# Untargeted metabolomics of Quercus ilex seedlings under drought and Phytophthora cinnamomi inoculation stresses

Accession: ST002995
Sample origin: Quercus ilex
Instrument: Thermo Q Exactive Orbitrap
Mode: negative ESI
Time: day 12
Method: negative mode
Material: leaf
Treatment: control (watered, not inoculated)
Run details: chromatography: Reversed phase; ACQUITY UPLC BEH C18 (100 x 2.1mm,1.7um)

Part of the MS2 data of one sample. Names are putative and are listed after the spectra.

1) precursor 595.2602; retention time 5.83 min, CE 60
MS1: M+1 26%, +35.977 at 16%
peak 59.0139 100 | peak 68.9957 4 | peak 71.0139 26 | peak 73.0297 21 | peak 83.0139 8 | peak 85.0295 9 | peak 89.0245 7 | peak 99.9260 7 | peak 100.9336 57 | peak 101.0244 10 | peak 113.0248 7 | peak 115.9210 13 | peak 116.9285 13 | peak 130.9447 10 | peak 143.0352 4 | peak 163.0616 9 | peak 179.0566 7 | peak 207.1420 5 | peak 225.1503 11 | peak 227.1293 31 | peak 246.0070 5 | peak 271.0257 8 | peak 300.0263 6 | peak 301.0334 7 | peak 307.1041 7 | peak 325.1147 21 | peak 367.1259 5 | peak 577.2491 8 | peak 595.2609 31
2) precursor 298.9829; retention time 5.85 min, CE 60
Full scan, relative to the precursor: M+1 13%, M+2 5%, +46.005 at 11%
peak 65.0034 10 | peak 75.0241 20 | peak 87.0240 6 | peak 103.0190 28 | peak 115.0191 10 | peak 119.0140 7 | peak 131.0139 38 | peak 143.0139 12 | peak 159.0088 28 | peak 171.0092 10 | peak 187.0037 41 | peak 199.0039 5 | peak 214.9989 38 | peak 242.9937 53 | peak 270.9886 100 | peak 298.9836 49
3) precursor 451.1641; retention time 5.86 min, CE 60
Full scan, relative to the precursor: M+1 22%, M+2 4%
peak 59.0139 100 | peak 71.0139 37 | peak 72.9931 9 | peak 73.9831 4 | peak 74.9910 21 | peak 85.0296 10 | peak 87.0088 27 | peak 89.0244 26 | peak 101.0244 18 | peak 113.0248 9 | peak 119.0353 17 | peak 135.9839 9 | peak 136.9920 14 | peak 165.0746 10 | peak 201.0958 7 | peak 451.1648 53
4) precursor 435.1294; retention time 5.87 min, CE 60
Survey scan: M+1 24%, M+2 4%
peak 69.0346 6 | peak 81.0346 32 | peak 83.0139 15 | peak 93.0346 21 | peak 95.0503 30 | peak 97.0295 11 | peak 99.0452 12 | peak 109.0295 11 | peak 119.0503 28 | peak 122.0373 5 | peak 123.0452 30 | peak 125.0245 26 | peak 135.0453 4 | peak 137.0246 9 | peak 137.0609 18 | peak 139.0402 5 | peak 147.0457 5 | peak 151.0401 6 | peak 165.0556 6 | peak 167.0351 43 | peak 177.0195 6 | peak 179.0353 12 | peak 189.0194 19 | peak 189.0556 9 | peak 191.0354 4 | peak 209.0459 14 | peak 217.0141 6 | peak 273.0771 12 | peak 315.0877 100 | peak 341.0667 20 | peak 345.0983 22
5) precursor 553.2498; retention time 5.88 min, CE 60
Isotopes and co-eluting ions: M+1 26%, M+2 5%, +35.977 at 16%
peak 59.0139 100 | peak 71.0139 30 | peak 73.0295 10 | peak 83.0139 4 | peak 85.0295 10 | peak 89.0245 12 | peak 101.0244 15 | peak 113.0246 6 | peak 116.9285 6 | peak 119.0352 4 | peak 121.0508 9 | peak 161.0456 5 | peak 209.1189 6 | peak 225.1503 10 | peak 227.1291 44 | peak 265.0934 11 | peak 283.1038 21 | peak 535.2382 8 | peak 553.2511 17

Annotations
1 (595.2602): C26H43O15-; most likely C26H44O15 as [M-H]-. No structure assigned.
Peak assignments: 595.2609 C26H43O15- precursor; 577.2491 C26H41O14- (H2O lost); 325.1147 C12H21O10-; 307.1041 C12H19O9-; 227.1293 C12H19O4-; 225.1503 C13H21O3-; 179.0566 C6H11O6-; 163.0616 C6H11O5-; 143.0352 C6H7O4-; 113.0248 C5H5O3-; 101.0244 C4H5O3-; 89.0245 C3H5O3-; 85.0295 C4H5O2-; 83.0139 C4H3O2-; 73.0297 C3H5O2-; 71.0139 C3H3O2-; 59.0139 C2H3O2-
2 (298.9829): The ion is C14H3O8-.
3 (451.1641): Best formula C19H32O10S as [M-H]-; not identified further.
Peak assignments: 451.1648 C19H31O10S- precursor; 201.0958 C10H17O2S-; 165.0746 C10H13S-; 136.9920 C3H5O4S-; 119.0353 C4H7O4-; 113.0248 C5H5O3-; 101.0244 C4H5O3-; 89.0244 C3H5O3-; 87.0088 C3H3O3-; 85.0296 C4H5O2-; 74.9910 C2H3OS-; 72.9931 C2HO3-; 71.0139 C3H3O2-; 59.0139 C2H3O2-
4 (435.1294): Putatively Nothofagin (C21H24O10, [M-H]-): O=C(CCc1ccc(O)cc1)c1c(O)cc(O)c(C2OC(CO)C(O)C(O)C2O)c1O.
Peak assignments: 345.0983 C18H17O7- (C3H6O3 lost); 315.0877 C17H15O6- (C4H8O4 lost); 273.0771 C15H13O5- (piece *c1c(O)cc(O)c(C(=O)CCc2ccc(O)cc2)c1O); 209.0459 C10H9O5-; 189.0556 C11H9O3-; 179.0353 C9H7O4-; 167.0351 C8H7O4-; 165.0556 C9H9O3-; 147.0457 C9H7O2- (piece *C(=O)CCc1ccc(O)cc1); 139.0402 C7H7O3-; 137.0609 C8H9O2-; 137.0246 C7H5O3-; 135.0453 C8H7O2-; 125.0245 C6H5O3-; 123.0452 C7H7O2-; 119.0503 C8H7O- (piece *CCc1ccc(O)cc1); 99.0452 C5H7O2-; 97.0295 C5H5O2-; 95.0503 C6H7O-; 93.0346 C6H5O- (piece *c1ccc(O)cc1); 83.0139 C4H3O2-; 81.0346 C5H5O-; 69.0346 C4H5O-
5 (553.2498): The ion is C24H41O14-.
Peak assignments: 553.2511 C24H41O14- precursor; 283.1038 C10H19O9-; 265.0934 C10H17O8-; 227.1291 C12H19O4-; 225.1503 C13H21O3-; 209.1189 C12H17O3-; 161.0456 C6H9O5-; 121.0508 C4H9O4-; 119.0352 C4H7O4-; 113.0246 C5H5O3-; 101.0244 C4H5O3-; 89.0245 C3H5O3-; 85.0295 C4H5O2-; 83.0139 C4H3O2-; 73.0295 C3H5O2-; 71.0139 C3H3O2-; 59.0139 C2H3O2-
